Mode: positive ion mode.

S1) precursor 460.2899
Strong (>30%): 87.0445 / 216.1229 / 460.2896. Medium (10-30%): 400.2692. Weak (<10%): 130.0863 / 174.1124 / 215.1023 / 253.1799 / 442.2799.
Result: Likely formula C23H41NO8 ([M+H]+, ion C23H42NO8+). Confidence 0.83. Retention time: 4.3 min.

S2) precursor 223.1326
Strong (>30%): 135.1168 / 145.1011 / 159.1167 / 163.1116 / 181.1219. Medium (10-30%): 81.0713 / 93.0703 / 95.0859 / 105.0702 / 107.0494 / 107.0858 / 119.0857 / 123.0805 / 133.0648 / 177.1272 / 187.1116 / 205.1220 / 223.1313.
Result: Ion formula C13H19O3+; adduct and structure open. Confidence 1.00. Retention time: 4.3 min.

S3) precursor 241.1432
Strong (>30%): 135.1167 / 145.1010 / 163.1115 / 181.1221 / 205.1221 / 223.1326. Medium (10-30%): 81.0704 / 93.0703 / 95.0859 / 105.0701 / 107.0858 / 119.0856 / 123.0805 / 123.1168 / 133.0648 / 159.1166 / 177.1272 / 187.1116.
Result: Fragments: 223.1326 C13H19O3+, 181.1221 C11H17O2+, 163.1115 C11H15O+, 145.1010 C11H13+. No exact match. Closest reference: 12-hydroxyjasmonic acid, O=C(O)CC1CCC(=O)C1CC=CCCO ([M+H]+ 227.1278), shifted by +14.0157 (+CH2). That gives C13H20O4 ([M+H]+). The scaffold is a hypothesis. Retention time: 4.3 min.

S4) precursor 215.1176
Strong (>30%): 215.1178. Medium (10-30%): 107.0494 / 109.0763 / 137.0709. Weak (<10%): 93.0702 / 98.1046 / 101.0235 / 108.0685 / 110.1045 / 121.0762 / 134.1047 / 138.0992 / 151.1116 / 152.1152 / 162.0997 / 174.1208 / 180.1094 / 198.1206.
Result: Fragments: 137.0709 C7H9N2O+, 109.0763 C6H9N2+, 107.0494 C7H7O+. Likely formula C13H14N2O ([M+H]+, ion C13H15N2O+). Confidence 0.97. Retention time: 4.5 min.
Ranked candidates for C13H14N2O [M+H]+: 0.26 2-[(4-aminoanilino)methyl]phenol, Nc1ccc(NCc2ccccc2O)cc1; 0.74 other

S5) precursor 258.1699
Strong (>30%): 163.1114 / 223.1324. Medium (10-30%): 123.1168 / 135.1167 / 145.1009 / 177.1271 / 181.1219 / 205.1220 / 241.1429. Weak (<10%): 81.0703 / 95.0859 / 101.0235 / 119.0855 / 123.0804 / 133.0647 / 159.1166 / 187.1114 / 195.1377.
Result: Assigned ions: 241.1429 C13H21O4+, 223.1324 C13H19O3+, 205.1220 C13H17O2+, 181.1219 C11H17O2+, 163.1114 C11H15O+, 145.1009 C11H13+. Likely formula C13H20O4 ([M+NH4]+, ion C13H24NO4+). Confidence 0.99. Retention time: 4.3 min.

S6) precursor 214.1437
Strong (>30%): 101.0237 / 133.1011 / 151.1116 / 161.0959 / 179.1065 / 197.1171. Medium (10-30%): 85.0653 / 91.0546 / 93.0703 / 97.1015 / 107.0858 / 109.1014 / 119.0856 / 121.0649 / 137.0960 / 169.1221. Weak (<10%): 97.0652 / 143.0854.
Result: Fragments: 197.1171 C11H17O3+, 151.1116 C10H15O+. Likely formula C11H16O3 ([M+NH4]+, ion C11H20NO3+). Confidence 0.96. Retention time: 4.4 min.

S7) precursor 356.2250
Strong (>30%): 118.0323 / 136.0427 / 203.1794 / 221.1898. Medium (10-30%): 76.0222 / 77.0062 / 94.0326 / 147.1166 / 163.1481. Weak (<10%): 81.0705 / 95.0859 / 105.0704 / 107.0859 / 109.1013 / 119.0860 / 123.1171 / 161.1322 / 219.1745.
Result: Ion formula probably C19H34NO3S+. Likely class: Prenol lipids. Confidence 0.84. Retention time: 4.5 min.

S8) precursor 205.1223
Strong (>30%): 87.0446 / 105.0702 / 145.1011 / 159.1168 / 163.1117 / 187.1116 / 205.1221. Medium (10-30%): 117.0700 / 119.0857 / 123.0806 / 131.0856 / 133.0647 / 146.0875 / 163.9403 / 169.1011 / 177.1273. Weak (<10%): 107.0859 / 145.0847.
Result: Ion formula C13H17O2+; adduct and structure open. Confidence 1.00. Retention time: 4.4 min.

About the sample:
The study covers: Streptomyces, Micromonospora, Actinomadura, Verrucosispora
MS platform: Q Exactive
Sample metadata: extract: ethyl acetate; strain: PTE-040; method: Q Exactive, C18, positive mode; material: bacterial culture crude extract; time: 7 days; medium: medium A1
Title: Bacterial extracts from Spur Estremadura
